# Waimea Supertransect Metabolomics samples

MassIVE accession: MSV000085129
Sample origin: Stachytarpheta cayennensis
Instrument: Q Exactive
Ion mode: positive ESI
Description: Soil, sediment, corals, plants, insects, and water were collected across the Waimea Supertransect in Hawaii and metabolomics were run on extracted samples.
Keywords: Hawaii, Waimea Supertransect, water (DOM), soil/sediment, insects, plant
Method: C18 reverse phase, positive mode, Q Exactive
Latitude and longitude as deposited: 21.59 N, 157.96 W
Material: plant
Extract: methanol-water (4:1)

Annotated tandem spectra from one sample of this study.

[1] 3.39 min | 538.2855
{"MZ": [133.1011,143.1066,125.0961,219.1741,167.1428,105.0702,107.0858,149.1323,201.1636,95.0859,147.1166,159.1166,145.1010,109.1014,121.1012,81.0704,93.0702,119.0855], "y": [100,67,47,45,36,29,25,24,20,20,19,18,17,16,15,15,12,12], "label": ["C10H13+","C8H15O2+","C8H13O+","C15H23O+","C11H19O+","C8H9+","C8H11+","C11H17+","C15H21+","C7H11+","C11H15+","C12H15+","C11H13+","C8H13+","C9H13+","C6H9+","C7H9+","C9H11+"]}
Assignment: Ion C24H44NO12+, likely [M+NH4]+ of C24H40O12; structure open. Confidence 0.83.

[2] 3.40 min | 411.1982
{"MZ": [381.1879,411.1985,203.0524,179.1429], "y": [100,96,30,5], "label": ["C18H30NaO7+ (loss of CH2O)","C19H32NaO8+ precursor","C6H12NaO6+","C12H19O+"]}
Assignment: Ion C19H32NaO8+, likely [M+Na]+ of C19H32O8; structure open. Confidence 0.97.

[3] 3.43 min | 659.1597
{"MZ": [259.0598,285.0388,303.0493,257.0442,483.1277,231.0652,153.0181], "y": [100,57,32,23,13,7,5], "label": ["C14H11O5+","C15H9O6+","C15H11O7+","C14H9O5+","C25H23O10+","C13H11O4+","C7H5O4+"]}
Assignment: Level 4: C31H30O16 | [M+H]+.

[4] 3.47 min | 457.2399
{"MZ": [457.2399,203.0524,277.1768,279.1921,295.1892,439.2275,109.0263], "y": [100,37,12,4,2,2,2], "label": ["C21H38NaO9+ precursor","C6H12NaO6+","C15H26NaO3+","","C15H28NaO4+","","C4H6NaO2+"]}
Assignment: Ion C21H38NaO9+, likely [M+Na]+ of C21H38O9; structure open. Confidence 0.96.

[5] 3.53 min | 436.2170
{"MZ": [107.0858,135.1167,93.0702,85.0289,127.0390,231.0495,105.0185,97.0288,95.0860,145.0492,81.0705,109.0286,87.0081,91.0547,79.0547,153.1275,81.0341,99.0443], "y": [100,83,82,29,27,26,23,20,15,13,13,11,11,10,8,7,7,6], "label": ["C8H11+","C10H15+","C7H9+","C4H5O2+","C6H7O3+","C9H11O7+","","C5H5O2+","C7H11+","C6H9O4+","C6H9+","","","C7H7+","C6H7+","C10H17O+","C5H5O+",""]}
Assignment: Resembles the [M+NH4]+ spectrum of 2-(hydroxymethyl)-6-[4-(hydroxymethyl)-1-propan-2-ylcyclohex-3-en-1-yl]oxyoxane-3,4,5-triol (CC(C)C1(OC2OC(CO)C(O)C(O)C2O)CC=C(CO)CC1, m/z 350.2173); the precursor differs by +C3H2O3. (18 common, 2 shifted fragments) So [M+NH4]+ of C19H30O10. The link is tentative.

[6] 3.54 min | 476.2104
{"MZ": [115.0391,97.0287,133.0495,87.0445,165.0909,175.1479,85.0289,137.0596,133.1010,119.0855,145.0494,150.0760,127.0389,133.0642,105.0701,201.0910,189.0907,124.0520], "y": [100,82,50,45,44,35,34,21,10,10,10,9,8,7,7,5,5,5], "label": ["C5H7O3+","C5H5O2+","C5H9O4+","C4H7O2+","C10H13O2+","C13H19+","C4H5O2+","C8H9O2+","C10H13+","C9H11+","C6H9O4+","C5H12NO4+","C6H7O3+","C9H9O+","C8H9+","C13H13O2+","C12H13O2+",""]}
Assignment: Ion C21H34NO11+, likely [M+NH4]+ of C21H30O11; structure open. Confidence 0.96.
Possible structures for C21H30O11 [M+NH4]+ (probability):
  0.50 2-Methoxy-4-allylphenyl 6-O-apio-furanosyl-glucopyranoside, C=CCc1ccc(OC2OC(COC3OCC(O)(CO)C3O)C(O)C(O)C2O)c(OC)c1
  0.04 Gein, C=CCc1ccc(OC2OC(COC3OCC(O)C(O)C3O)C(O)C(O)C2O)c(OC)c1
  0.46 other

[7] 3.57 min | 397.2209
{"MZ": [203.1792,107.0858,147.1167,105.0701,81.0704,119.0856,109.1014,133.1011,163.1479,95.0859,93.0703,121.1012,161.1323,135.1168,123.1169,175.1478,91.0546,85.0289], "y": [100,87,77,73,66,65,58,52,50,45,42,41,32,28,18,16,14,12], "label": ["C15H23+","C8H11+","C11H15+","C8H9+","C6H9+","C9H11+","C8H13+","C10H13+","C12H19+","C7H11+","C7H9+","C9H13+","C12H17+","C10H15+","C9H15+","C13H19+","C7H7+","C4H5O2+"]}
Assignment: Composition C21H33O7+; not identified further. Confidence 1.00.

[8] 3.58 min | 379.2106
{"MZ": [203.1792,147.1166,107.0858,105.0701,119.0856,201.1635,81.0704,109.1015,93.0703,95.0859,133.1011,145.1010,121.1012,161.1321,231.1741,273.1844,159.1166,361.2008], "y": [100,62,60,59,56,53,50,44,44,42,42,39,32,31,29,27,27,22], "label": ["C15H23+","C11H15+","C8H11+","C8H9+","C9H11+","C15H21+","C6H9+","C8H13+","C7H9+","C7H11+","C10H13+","C11H13+","C9H13+","C12H17+","","C18H25O2+","C12H15+","C21H29O5+ (loss of H2O)"]}
Assignment: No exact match. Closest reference: 3-HYDROXY-4-(SUCCIN-2-YL)-CARYOLANE delta-LACTONE, CC12CCC3C(CC3(C)C)C3(C1)OC(=O)CC(C(=O)O)C3CC2 ([M+H]+ 321.2060), shifted by +58.0055 (+C2H2O2). (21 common, 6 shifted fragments) That gives C21H30O6 ([M+H]+). The link is tentative.

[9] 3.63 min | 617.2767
{"MZ": [617.2770,423.2350,421.2192,439.2297,85.0288,171.0654,405.2252,219.0471,599.2667,83.0497,111.0445,201.0375,95.0858,407.2405,149.0961,207.1374,217.0324,403.2083], "y": [100,51,18,16,13,9,8,7,7,5,5,4,4,4,4,4,4,4], "label": ["C27H46NaO14+ precursor","C21H36NaO7+","C21H34NaO7+","C21H36NaO8+","C4H5O2+","C8H11O4+","C21H34NaO6+","C6H12NaO7+","C27H44NaO13+ (loss of H2O)","C5H7O+","C6H7O2+","C6H10NaO6+","C7H11+","C21H36NaO6+","C10H13O+","C13H19O2+","C6H10NaO7+","C21H32NaO6+"]}
Assignment: Ion C27H46NaO14+, likely [M+Na]+ of C27H46O14; structure open. Confidence 0.94.

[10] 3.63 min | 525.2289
{"MZ": [525.2294,481.2401,507.2195,463.2296,489.2082,437.1786,445.2189,81.0705,421.2178,245.0625,243.0475,217.0470,439.2298,287.0362,289.0508,137.1324,95.0859,277.1771], "y": [100,44,37,23,12,8,7,6,6,6,6,5,5,5,5,4,4,4], "label": ["C24H38NaO11+ precursor","C23H38NaO9+ (loss of CO2)","C24H36NaO10+ (loss of H2O)","C23H36NaO8+ (loss of CH2O3)","","C20H30NaO9+ (loss of C4H8O2)","C23H34NaO7+ (loss of CH4O4)","C6H9+","","C8H14NaO7+","C8H12NaO7+","C10H10NaO4+","C21H36NaO8+ (loss of C3H2O3)","","","C10H17+","C7H11+","C15H26NaO3+"]}
Assignment: Ion C24H38NaO11+, likely [M+Na]+ of C24H38O11; structure open. Confidence 0.95.

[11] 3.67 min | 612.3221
{"MZ": [203.1792,147.1166,95.0859,107.0858,105.0701,109.1014,119.0856,81.0704,133.1011,93.0703,161.1323,121.1012,163.1479,85.0289,123.1168,135.1167,175.1480,91.0546], "y": [100,53,50,47,42,41,32,30,24,20,19,19,12,12,10,10,10,7], "label": ["C15H23+","C11H15+","C7H11+","C8H11+","C8H9+","C8H13+","C9H11+","C6H9+","C10H13+","C7H9+","C12H17+","C9H13+","C12H19+","C4H5O2+","C9H15+","C10H15+","C13H19+","C7H7+"]}
Assignment: Ion C27H50NO14+, likely [M+NH4]+ of C27H46O14; structure open. Confidence 0.98.

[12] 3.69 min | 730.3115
{"MZ": [203.1792,147.1166,95.0859,107.0858,105.0701,109.1014,81.0704,119.0856,133.1011,93.0702,161.1322,121.1012,135.1167,175.1479,97.0288,123.1169,163.1478,91.0546], "y": [100,63,56,56,46,44,37,36,30,26,20,20,14,12,11,10,10,9], "label": ["C15H23+","C11H15+","C7H11+","C8H11+","C8H9+","C8H13+","C6H9+","C9H11+","C10H13+","C7H9+","C12H17+","C9H13+","C10H15+","C13H19+","C5H5O2+","C9H15+","C12H19+","C7H7+"]}
Assignment: C30H52NO19+ fits the precursor and fragments; [M+NH4]+ of C30H48O19. Structure not assigned.

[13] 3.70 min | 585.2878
{"MZ": [585.2872,407.2399,405.2241,203.0514,201.0372], "y": [100,40,14,4,2], "label": ["C27H46NaO12+ precursor","C21H36NaO6+","C21H34NaO6+","","C6H10NaO6+"]}
Assignment: Ion C27H46NaO12+, likely [M+Na]+ of C27H46O12; structure open. Confidence 0.99.

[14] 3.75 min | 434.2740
{"MZ": [107.0858,149.1324,121.1013,167.1429,109.1014,93.0703,85.0289,95.0859,111.0806,145.1010,81.0704,145.0494,163.0600,127.0390,105.0701,159.1168,201.1639,133.1011], "y": [100,92,44,39,24,18,14,10,10,9,8,8,7,7,6,5,4,4], "label": ["C8H11+","C11H17+","C9H13+","C11H19O+","C8H13+","C7H9+","C4H5O2+","C7H11+","C7H11O+","C11H13+","C6H9+","C6H9O4+","C6H11O5+","C6H7O3+","C8H9+","C12H15+","C15H21+","C10H13+"]}
Assignment: Ion C21H40NO8+, likely [M+NH4]+ of C21H36O8; structure open. Confidence 0.99.

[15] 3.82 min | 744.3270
{"MZ": [203.1792,147.1167,107.0858,95.0859,105.0701,109.1014,119.0856,81.0704,93.0703,133.1011,161.1323,121.1012,135.1167,175.1479,163.1478,123.1169,91.0546,79.0548], "y": [100,59,58,54,44,42,35,35,26,25,21,20,12,11,11,10,9,9], "label": ["C15H23+","C11H15+","C8H11+","C7H11+","C8H9+","C8H13+","C9H11+","C6H9+","C7H9+","C10H13+","C12H17+","C9H13+","C10H15+","C13H19+","C12H19+","C9H15+","C7H7+","C6H7+"]}
Assignment: Ion C31H54NO19+; neutral C31H50O19, RDBE 7; structure open.

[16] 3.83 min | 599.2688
{"MZ": [599.2658,423.2346,405.2241,407.2398,201.0367,581.2559,203.0525,85.0290,421.2186,555.2809,261.1833], "y": [100,96,50,36,9,9,8,8,7,5,4], "label": ["C27H44NaO13+ precursor","C21H36NaO7+","C21H34NaO6+","C21H36NaO6+","C6H10NaO6+","C27H42NaO12+ (loss of H2O)","C6H12NaO6+","C4H5O2+","","","C15H26NaO2+"]}
Assignment: Ion C27H44NaO13+, likely [M+Na]+ of C27H44O13; structure open. Confidence 0.95.

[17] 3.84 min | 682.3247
{"MZ": [203.1792,147.1166,95.0859,107.0858,109.1014,105.0701,119.0856,81.0704,133.1011,97.0288,93.0703,231.0496,161.1321,121.1013,145.0495,85.0289,135.1168,175.1480], "y": [100,65,57,57,52,51,37,37,29,27,24,24,21,20,17,17,16,13], "label": ["C15H23+","C11H15+","C7H11+","C8H11+","C8H13+","C8H9+","C9H11+","C6H9+","C10H13+","C5H5O2+","C7H9+","C9H11O7+","C12H17+","C9H13+","C6H9O4+","C4H5O2+","C10H15+","C13H19+"]}
Assignment: Ion C30H52NO16+, likely [M+NH4]+ of C30H48O16; structure open. Confidence 0.93.

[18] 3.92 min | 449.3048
{"MZ": [449.3047,237.1632,187.1478,119.0856,159.1167,403.2987,145.1011,133.1011,201.1637,199.1480,95.0858,161.1325,121.1012,175.1482,431.2938,157.1009,107.0856,173.1322], "y": [100,81,73,72,58,55,55,51,51,48,43,43,42,41,41,41,38,38], "label": ["C30H41O3+ precursor","C18H21+","C14H19+","C9H11+","C12H15+","C29H39O+ (loss of CH2O2)","C11H13+","C10H13+","C15H21+","C15H19+","","C12H17+","C9H13+","C13H19+","C30H39O2+ (loss of H2O)","C12H13+","C8H11+","C13H17+"]}
Assignment: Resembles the [M+H]+ spectrum of Dysolenticin B (CC(C)=CC1C=C(C2CCC3(C)C4=CCC5C(C)(C)C(=O)CCC5(C)C4CCC23C)C(=O)O1, m/z 451.3207); the precursor differs by -H2. (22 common, 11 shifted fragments) So [M+H]+ of C30H40O3. The scaffold is a hypothesis.

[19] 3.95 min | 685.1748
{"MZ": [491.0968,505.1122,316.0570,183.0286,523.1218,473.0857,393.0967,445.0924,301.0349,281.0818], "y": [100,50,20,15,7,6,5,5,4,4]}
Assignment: No annotation.

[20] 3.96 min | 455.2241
{"MZ": [455.2244,261.1821,235.0421,233.0265,419.2033,199.0210,437.2138,245.1873,217.0318,243.1720,215.0160,229.0471,150.9998,155.0315], "y": [100,26,24,19,11,7,6,5,5,4,4,3,2,2], "label": ["C21H36NaO9+ precursor","C15H26NaO2+","C6H12NaO8+","C6H10NaO8+","","C6H8NaO6+","C21H34NaO8+ (loss of H2O)","C15H26NaO+","C6H10NaO7+","C15H24NaO+","C6H8NaO7+","","C5H4NaO4+","C5H8NaO4+"]}
Assignment: Ion C21H36NaO9+, likely [M+Na]+ of C21H36O9; structure open. Confidence 0.97.

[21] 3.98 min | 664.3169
{"MZ": [203.1792,147.1167,95.0859,107.0858,105.0701,109.1015,119.0856,81.0704,133.1011,93.0704,121.1015,97.0289,231.0502,85.0289,161.1320,127.0390,135.1167,145.0495], "y": [100,75,68,62,60,52,44,43,42,29,26,26,25,24,23,20,18,13], "label": ["C15H23+","C11H15+","C7H11+","C8H11+","C8H9+","C8H13+","C9H11+","C6H9+","C10H13+","C7H9+","C9H13+","C5H5O2+","C9H11O7+","C4H5O2+","C12H17+","C6H7O3+","C10H15+","C6H9O4+"]}
Assignment: Ion C30H50NO15+, likely [M+NH4]+ of C30H46O15; structure open. Confidence 0.92.

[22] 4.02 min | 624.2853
{"MZ": [203.1792,147.1167,95.0859,107.0858,109.1014,105.0702,81.0704,119.0857,133.1012,93.0703,161.1323,121.1013,135.1168,163.1479,123.1169,175.1481,195.0650,91.0546], "y": [100,66,64,59,48,46,46,41,31,28,24,22,20,17,15,14,8,8], "label": ["C15H23+","C11H15+","C7H11+","C8H11+","C8H13+","C8H9+","C6H9+","C9H11+","C10H13+","C7H9+","C12H17+","C9H13+","C10H15+","C12H19+","C9H15+","C13H19+","C10H11O4+","C7H7+"]}
Assignment: Ion C27H46NO15+, likely [M+NH4]+ of C27H42O15; structure open. Confidence 0.78.

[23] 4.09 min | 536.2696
{"MZ": [203.1792,95.0859,147.1167,107.0858,105.0702,109.1014,81.0704,119.0856,133.1011,93.0703,121.1013,161.1324,135.1167,97.0288,123.1170,163.1480,175.1480,79.0549], "y": [100,86,81,80,63,62,53,49,41,35,30,24,19,16,15,15,14,12], "label": ["C15H23+","C7H11+","C11H15+","C8H11+","C8H9+","C8H13+","C6H9+","C9H11+","C10H13+","C7H9+","C9H13+","C12H17+","C10H15+","C5H5O2+","C9H15+","C12H19+","C13H19+","C6H7+"]}
Assignment: Ion C24H42NO12+, likely [M+NH4]+ of C24H38O12; structure open. Confidence 0.92.

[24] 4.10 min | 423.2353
{"MZ": [423.2348,201.0368,203.0525,187.1479,145.1011,107.0859,245.1878,373.0670,405.0935,201.1639,173.1327,213.1644,159.1170,95.0494,119.0856,97.0652,133.1013,105.0699], "y": [100,16,15,7,3,2,2,1,1,1,1,1,1,1,1,1,1,1], "label": ["C21H36NaO7+ precursor","C6H10NaO6+","C6H12NaO6+","C14H19+","C11H13+","C8H11+","C15H26NaO+","","","C15H21+","C13H17+","C16H21+","C12H15+","C6H7O+","C9H11+","C6H9O+","C10H13+","C8H9+"]}
Assignment: Ion C21H36NaO7+, likely [M+Na]+ of C21H36O7; structure open. Confidence 0.94.

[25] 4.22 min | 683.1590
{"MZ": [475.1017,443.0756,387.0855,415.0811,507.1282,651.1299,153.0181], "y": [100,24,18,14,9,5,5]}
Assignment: No confident match or formula.

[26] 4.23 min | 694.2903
{"MZ": [203.1792,147.1166,95.0859,107.0857,109.1014,105.0701,81.0704,119.0855,133.1012,141.0180,161.1323,97.0288,93.0703,85.0289,121.1014,113.0234,159.0286,135.1169], "y": [100,47,46,44,39,38,29,28,20,20,17,17,16,16,15,12,11,11], "label": ["C15H23+","C11H15+","C7H11+","C8H11+","C8H13+","C8H9+","C6H9+","C9H11+","C10H13+","C6H5O4+","C12H17+","C5H5O2+","C7H9+","C4H5O2+","C9H13+","C5H5O3+","C6H7O5+","C10H15+"]}
Assignment: Ion formula probably C30H48NO17+. This ion alone may not settle the call. Confidence 0.52.

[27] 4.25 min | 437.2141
{"MZ": [261.1821,437.2139,217.0316,229.0466,243.1720,155.0312,405.0948,419.2006,245.1878,215.0164,197.0208,393.2233,199.0210,198.0290], "y": [100,80,27,22,15,12,7,7,7,7,6,5,5,4], "label": ["C15H26NaO2+","C21H34NaO8+ precursor","C6H10NaO7+","","C15H24NaO+","C5H8NaO4+","","","C15H26NaO+","C6H8NaO7+","","","C6H8NaO6+",""]}
Assignment: Ion C21H34NaO8+, likely [M+Na]+ of C21H34O8; structure open. Confidence 0.98.

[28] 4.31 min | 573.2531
{"MZ": [203.1792,107.0858,105.0702,147.1167,119.0856,109.1015,133.1012,81.0704,121.1012,95.0859,85.0289,135.1168,93.0703,161.1322,163.1481,123.1169,113.0235,159.0288], "y": [100,77,61,61,56,43,38,38,37,37,33,23,23,22,20,13,11,11], "label": ["C15H23+","C8H11+","C8H9+","C11H15+","C9H11+","C8H13+","C10H13+","C6H9+","C9H13+","C7H11+","C4H5O2+","C10H15+","C7H9+","C12H17+","C12H19+","C9H15+","C5H5O3+","C6H7O5+"]}
Assignment: Ion formula probably C27H41O13+. Confidence 0.70.

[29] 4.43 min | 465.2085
{"MZ": [289.1768,465.2086,217.0314,155.0315,243.1715,215.0168,271.1669,95.0859,419.2045,273.1830,81.0703,375.2127,199.0213,173.0423,107.0857,121.1008,123.1179,147.1166], "y": [100,83,62,34,31,14,14,13,13,12,11,11,10,9,9,7,6,6], "label": ["C16H26NaO3+","C22H34NaO9+ precursor","C6H10NaO7+","C5H8NaO4+","C15H24NaO+","C6H8NaO7+","C16H24NaO2+","C7H11+","C21H32NaO7+ (loss of CH2O2)","C16H26NaO2+","C6H9+","","C6H8NaO6+","C5H10NaO5+","C8H11+","C9H13+","C9H15+","C11H15+"]}
Assignment: Ion C22H34NaO9+, likely [M+Na]+ of C22H34O9; structure open. Confidence 0.99.
